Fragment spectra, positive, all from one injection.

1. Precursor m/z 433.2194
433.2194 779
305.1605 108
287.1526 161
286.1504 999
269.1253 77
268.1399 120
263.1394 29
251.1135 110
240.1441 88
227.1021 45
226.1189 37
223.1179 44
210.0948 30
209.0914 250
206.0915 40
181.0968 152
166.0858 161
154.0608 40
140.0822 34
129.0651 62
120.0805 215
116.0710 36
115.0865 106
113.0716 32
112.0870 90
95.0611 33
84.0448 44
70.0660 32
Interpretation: Ion C20H29N6O5+, likely [M+H]+ of C20H28N6O5; structure open. Likely class: Polypeptides. RT 2.9 min.
Ranked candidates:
- N=C(N)NCCCC(NC(=O)C1CCC(=O)N1)C(=O)NC(Cc1ccccc1)C(=O)O as [M+H]+ (in silico): 0.14
- Glu-Arg-Phe, NC(N)=NCCCC(NC(=O)C(N)CCC(=O)O)C(=O)NC(Cc1ccccc1)C(=O)O as [M+H-H2O]+: 0.04
- something else: 0.82

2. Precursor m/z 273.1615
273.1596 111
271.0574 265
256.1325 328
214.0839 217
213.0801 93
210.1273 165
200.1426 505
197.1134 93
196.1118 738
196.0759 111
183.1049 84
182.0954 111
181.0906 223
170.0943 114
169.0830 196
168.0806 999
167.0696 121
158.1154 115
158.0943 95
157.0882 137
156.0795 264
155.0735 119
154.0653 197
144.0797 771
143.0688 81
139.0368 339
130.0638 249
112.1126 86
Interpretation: Ion C16H21N2O2+, likely [M+H]+ of C16H20N2O2; structure open. RT 3.9 min.
Ranked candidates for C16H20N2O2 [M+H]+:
- CC(C)CC1NC(C(=O)O)Cc2c1[nH]c1ccccc21: 0.25
- CCCCC1NC(C(=O)O)Cc2c1[nH]c1ccccc21: 0.06
- CC(C)=CCc1[nH]c2ccccc2c1CC(N)C(=O)O: 0.04
- something else: 0.65

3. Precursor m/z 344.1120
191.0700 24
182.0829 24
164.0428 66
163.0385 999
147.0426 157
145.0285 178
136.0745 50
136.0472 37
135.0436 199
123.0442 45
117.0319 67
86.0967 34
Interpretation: Fragments: 163.0385 C9H7O3+, 135.0436 C8H7O2+. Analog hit: Clovamide | O=C(C=Cc1ccc(O)c(O)c1)NC(Cc1ccc(O)c(O)c1)C(=O)O | [M+H]+ | delta -15.9949 | -O. That gives C18H17NO6 ([M+H]+). Probably one oxygen fewer (a deoxy form); the site is not known. The link is tentative. RT 3.8 min.

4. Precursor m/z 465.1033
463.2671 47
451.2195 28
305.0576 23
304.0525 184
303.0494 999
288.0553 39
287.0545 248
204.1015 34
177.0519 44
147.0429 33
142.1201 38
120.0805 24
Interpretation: The ion is C21H21O12+. Likely class: Flavonoids. RT 3.8 min.

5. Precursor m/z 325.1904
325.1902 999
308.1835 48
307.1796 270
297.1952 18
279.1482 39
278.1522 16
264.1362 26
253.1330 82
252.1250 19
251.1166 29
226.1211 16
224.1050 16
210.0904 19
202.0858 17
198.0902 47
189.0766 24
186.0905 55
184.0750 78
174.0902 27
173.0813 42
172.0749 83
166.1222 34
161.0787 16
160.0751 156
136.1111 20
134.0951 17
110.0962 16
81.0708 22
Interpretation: Losses: H2O (water) to 307.1796. Neutral formula C20H24N2O2 ([M+H]+); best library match Quinidine, SMILES C1CC2CC(C(O)c3ccnc4ccc(OC)cc34)N1CC2C=C. Belongs to Alkaloids and derivatives > Cinchona alkaloids. RT 3.3 min.

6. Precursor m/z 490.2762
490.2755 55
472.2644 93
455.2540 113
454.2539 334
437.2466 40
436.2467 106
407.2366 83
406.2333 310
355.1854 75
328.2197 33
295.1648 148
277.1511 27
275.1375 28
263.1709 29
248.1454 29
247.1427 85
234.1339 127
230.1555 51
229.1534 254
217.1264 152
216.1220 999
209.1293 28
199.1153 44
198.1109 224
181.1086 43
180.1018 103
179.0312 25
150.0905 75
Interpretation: Peaks explained: 454.2539 C22H36N3O7+, 406.2333 C21H32N3O5+, 216.1220 C10H18NO4+. Ion C22H40N3O9+, likely [M+H]+ of C22H39N3O9; structure open. Likely class: Carboxylic acids and derivatives. RT 3.1 min.
Ranked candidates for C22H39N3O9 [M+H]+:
- CC(C)CC(NC(=O)C1CCCN1C(=O)C(NCC(=O)C(O)C(O)C(O)CO)C(C)C)C(=O)O (in silico): 0.06
- CCC(C)C(NC(=O)C1CCCN1C(=O)C(NCC(=O)C(O)C(O)C(O)CO)C(C)C)C(=O)O (in silico): 0.05
- something else: 0.89

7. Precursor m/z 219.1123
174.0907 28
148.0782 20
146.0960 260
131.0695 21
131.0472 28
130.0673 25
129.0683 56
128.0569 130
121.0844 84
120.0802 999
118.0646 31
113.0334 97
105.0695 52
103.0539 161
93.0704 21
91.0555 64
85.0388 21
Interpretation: Ion C12H15N2O2+, likely [M+H]+ of C12H14N2O2; structure open. Likely class: Carboxylic acids and derivatives. RT 2.9 min.
Ranked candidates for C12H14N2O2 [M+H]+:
- Cyclo(L-Phe-Ala), CC1NC(=O)C(Cc2ccccc2)NC1=O: 0.45
- something else: 0.55

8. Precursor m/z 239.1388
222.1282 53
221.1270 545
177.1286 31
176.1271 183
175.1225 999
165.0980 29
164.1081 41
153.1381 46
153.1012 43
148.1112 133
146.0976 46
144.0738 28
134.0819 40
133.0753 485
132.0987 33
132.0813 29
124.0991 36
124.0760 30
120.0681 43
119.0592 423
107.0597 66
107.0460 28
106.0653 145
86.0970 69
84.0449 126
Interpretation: Ion C12H19N2O3+, likely [M+H]+ of C12H18N2O3; structure open. Likely class: Carboxylic acids and derivatives. RT 3.0 min.

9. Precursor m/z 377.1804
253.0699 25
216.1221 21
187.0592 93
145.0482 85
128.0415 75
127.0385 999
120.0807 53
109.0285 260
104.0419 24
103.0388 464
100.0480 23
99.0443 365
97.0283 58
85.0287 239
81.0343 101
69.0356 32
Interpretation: The ion is C17H29O9+. RT 3.9 min.
Ranked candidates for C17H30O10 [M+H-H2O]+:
- CCCC(C)OC1OC(COC(=O)CC(C)(O)CC(=O)O)C(O)C(O)C1O: 0.11
- something else: 0.89

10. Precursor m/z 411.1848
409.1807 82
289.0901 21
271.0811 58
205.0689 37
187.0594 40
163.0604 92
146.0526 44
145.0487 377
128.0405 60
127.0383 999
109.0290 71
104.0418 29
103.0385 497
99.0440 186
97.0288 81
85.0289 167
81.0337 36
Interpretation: Fragment formulas: 145.0487 C6H9O4+, 127.0383 C6H7O3+, 103.0385 C4H7O3+, 99.0440 C5H7O2+. Ion C17H31O11+, likely [M+H]+ of C17H30O11; structure open. Likely class: Saccharolipids. RT 3.2 min.
Ranked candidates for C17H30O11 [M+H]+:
- CC(O)CC(C)OC1OC(COC(=O)CC(C)(O)CC(=O)O)C(O)C(O)C1O (in silico): 0.13
- something else: 0.87

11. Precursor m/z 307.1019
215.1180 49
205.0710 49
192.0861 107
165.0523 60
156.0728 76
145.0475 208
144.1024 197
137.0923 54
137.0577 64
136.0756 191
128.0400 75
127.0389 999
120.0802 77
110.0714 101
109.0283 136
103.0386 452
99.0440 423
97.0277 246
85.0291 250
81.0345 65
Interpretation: The ion is C12H19O9+. RT 3.8 min.
Ranked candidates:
- CC(O)(CC(=O)O)CC(=O)OCC1OC(O)C(O)C(O)C1O as [M+H-H2O]+: 0.30
- OCC1=CC(O)C(O)C(OC2C(CO)OC(O)C(O)C2O)O1 as [M+H-H2O]+: 0.04
- CC(=O)OCC1OC(OC2COC(=O)C2)C(O)C(O)C1O as [M+H]+ (in silico): 0.04
- something else: 0.62

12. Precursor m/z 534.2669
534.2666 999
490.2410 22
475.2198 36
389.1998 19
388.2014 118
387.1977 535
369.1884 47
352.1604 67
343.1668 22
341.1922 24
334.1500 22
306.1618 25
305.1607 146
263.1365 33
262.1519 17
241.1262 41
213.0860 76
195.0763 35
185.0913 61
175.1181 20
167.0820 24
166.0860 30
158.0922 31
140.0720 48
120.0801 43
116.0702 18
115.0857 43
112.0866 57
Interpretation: Ion C24H36N7O7+, likely [M+H]+ of C24H35N7O7; structure open. RT 3.0 min.
Ranked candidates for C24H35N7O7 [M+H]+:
- CC(O)C(NC(=O)C1CCC(=O)N1)C(=O)NC(CCCNC(=N)N)C(=O)NC(Cc1ccccc1)C(=O)O (in silico): 0.17
- something else: 0.83

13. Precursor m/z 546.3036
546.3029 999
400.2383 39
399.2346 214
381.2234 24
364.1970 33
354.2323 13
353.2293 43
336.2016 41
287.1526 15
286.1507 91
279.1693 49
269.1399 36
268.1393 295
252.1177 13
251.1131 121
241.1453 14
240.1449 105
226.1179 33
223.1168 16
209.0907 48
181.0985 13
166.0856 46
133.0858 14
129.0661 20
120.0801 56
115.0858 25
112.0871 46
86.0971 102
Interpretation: Fragments: 268.1393 C11H18N5O3+, 251.1131 C11H15N4O3+, 86.0971 C5H12N+. Ion C26H40N7O6+, likely [M+H]+ of C26H39N7O6; structure open. Likely class: Polypeptides. RT 3.8 min.
Ranked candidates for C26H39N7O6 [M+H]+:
- CC(C)CC(NC(=O)C(CCCNC(=N)N)NC(=O)C1CCC(=O)N1)C(=O)NC(Cc1ccccc1)C(=O)O (in silico): 0.09
- CCC(C)C(NC(=O)C(CCCNC(=N)N)NC(=O)C1CCC(=O)N1)C(=O)NC(Cc1ccccc1)C(=O)O (in silico): 0.08
- something else: 0.83

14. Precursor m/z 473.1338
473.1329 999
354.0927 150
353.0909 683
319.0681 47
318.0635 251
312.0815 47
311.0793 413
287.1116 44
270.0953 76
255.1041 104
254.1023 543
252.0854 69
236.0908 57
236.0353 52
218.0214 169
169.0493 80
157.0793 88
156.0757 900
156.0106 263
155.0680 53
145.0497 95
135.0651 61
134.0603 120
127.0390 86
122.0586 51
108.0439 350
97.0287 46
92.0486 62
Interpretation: Assigned ions: 318.0635 C12H16NO7S+, 254.1023 C12H16NO5+, 156.0757 C6H10N3O2+, 156.0106 C6H6NO2S+, 134.0603 C8H8NO+, 108.0439 C6H6NO+. Ion C18H25N4O9S+, likely [M+H]+ of C18H24N4O9S; structure open. Likely class: Benzene and substituted derivatives. RT 3.7 min.
Ranked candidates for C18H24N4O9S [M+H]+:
- COc1cc(NS(=O)(=O)c2ccc(NC3OC(CO)C(O)C(O)C3O)cc2)nc(OC)n1 (in silico): 0.18
- something else: 0.82

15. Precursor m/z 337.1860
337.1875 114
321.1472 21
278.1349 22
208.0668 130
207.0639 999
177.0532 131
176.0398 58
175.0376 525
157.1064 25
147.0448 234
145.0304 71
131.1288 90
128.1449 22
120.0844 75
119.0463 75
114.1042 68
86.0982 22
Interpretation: Fragment formulas: 207.0639 C11H11O4+, 175.0376 C10H7O3+. Sinapoylagmatine, COc1cc(C=CC(=O)NCCCCN=C(N)N)cc(OC)c1O or a close isomer (C16H24N4O4, [M+H]+). Likely class: Cinnamic acids and derivatives. RT 2.8 min.
Ranked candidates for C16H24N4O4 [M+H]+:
- Sinapoylagmatine, COc1cc(C=CC(=O)NCCCCN=C(N)N)cc(OC)c1O: 0.33
- something else: 0.67

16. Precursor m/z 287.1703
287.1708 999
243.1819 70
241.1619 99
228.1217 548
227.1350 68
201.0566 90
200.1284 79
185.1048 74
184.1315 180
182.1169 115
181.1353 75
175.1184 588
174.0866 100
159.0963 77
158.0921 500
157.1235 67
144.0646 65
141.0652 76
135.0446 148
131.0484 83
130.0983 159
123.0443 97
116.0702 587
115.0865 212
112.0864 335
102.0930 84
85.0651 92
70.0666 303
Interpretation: Fragment formulas: 228.1217 C11H18NO4+, 175.1184 C6H15N4O2+, 158.0921 C6H12N3O2+, 116.0702 C5H10NO2+, 115.0865 C5H11N2O+, 112.0864 C5H10N3+. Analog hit: Arg-C5:0 | CCCCC(=O)NC(CCCN=C(N)N)C(=O)O | [M+H]+ | delta +27.9949 | +CO. That gives C12H22N4O4 ([M+H]+). Treat the relationship as a lead only. RT 3.0 min.

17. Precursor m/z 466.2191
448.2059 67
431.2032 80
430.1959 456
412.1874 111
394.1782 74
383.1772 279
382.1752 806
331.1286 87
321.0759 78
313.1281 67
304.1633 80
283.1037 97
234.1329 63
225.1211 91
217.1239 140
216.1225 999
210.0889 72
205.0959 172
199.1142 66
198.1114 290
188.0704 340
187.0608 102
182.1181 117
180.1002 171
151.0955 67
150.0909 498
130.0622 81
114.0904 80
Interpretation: Ion C22H32N3O8+, likely [M+H]+ of C22H31N3O8; structure open. Likely class: Carboxylic acids and derivatives. RT 3.0 min.
Ranked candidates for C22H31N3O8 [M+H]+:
- CC(C)C(NCC(=O)C(O)C(O)C(O)CO)C(=O)NC(Cc1c[nH]c2ccccc12)C(=O)O (in silico): 0.12
- CC(C)C(NCC1(O)OC(CO)C(O)C1O)C(=O)NC(Cc1c[nH]c2ccccc12)C(=O)O (in silico): 0.07
- something else: 0.81

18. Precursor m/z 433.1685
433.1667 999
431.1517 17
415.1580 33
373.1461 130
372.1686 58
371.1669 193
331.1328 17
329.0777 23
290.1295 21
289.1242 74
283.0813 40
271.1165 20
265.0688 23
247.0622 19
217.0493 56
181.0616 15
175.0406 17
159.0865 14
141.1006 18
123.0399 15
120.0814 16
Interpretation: Ion C17H30NaO11+, likely [M+Na]+ of C17H30O11; structure open. RT 2.7 min.
Ranked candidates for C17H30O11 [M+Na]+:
- CC(O)CC(C)OC1OC(COC(=O)CC(C)(O)CC(=O)O)C(O)C(O)C1O (in silico): 0.11
- something else: 0.89

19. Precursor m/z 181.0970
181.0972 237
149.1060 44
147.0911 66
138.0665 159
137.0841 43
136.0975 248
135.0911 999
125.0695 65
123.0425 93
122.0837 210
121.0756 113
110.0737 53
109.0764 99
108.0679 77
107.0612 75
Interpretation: The ion is C9H13N2O2+. RT 2.7 min.

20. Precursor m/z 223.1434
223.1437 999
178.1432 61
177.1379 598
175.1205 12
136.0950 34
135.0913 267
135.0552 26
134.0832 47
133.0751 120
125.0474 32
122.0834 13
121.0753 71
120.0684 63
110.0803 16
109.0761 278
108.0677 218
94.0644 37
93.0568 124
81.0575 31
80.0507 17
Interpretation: Peaks explained: 177.1379 C11H17N2+, 135.0913 C8H11N2+, 109.0761 C6H9N2+. The ion is C12H19N2O2+. Likely class: Carboxylic acids and derivatives. RT 3.4 min.

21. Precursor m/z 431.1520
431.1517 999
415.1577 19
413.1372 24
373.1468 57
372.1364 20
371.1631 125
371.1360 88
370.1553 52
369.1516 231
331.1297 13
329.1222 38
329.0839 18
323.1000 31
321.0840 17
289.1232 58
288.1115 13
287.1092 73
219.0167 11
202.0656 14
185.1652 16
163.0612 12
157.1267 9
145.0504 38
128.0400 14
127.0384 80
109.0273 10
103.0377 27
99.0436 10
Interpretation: Ion C17H28NaO11+, likely [M+Na]+ of C17H28O11; structure open. Likely class: Saccharolipids. RT 3.0 min.

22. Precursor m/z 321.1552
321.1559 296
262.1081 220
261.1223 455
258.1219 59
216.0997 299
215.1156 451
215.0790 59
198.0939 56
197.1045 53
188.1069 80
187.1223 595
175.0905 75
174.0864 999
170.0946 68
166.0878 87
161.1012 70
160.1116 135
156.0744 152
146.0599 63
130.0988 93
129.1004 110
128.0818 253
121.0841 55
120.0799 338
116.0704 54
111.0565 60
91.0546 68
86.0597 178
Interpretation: Ion C15H21N4O4+, likely [M+H]+ of C15H20N4O4; structure open. Likely class: Carboxylic acids and derivatives. RT 3.3 min.
Ranked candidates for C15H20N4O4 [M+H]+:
- NC(N)=NCCCC(=O)C(=O)NC(Cc1ccccc1)C(=O)O (in silico): 0.17
- something else: 0.83

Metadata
Source given for the study: food metagenome
Mass spectrometer: maXis
Method: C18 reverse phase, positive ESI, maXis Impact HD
Extract: ethanol-water
Material: food
Title: GFOP - Food - Plate1-26;28
Keywords: Food, Global FoodOmics, GFOP, Beverage
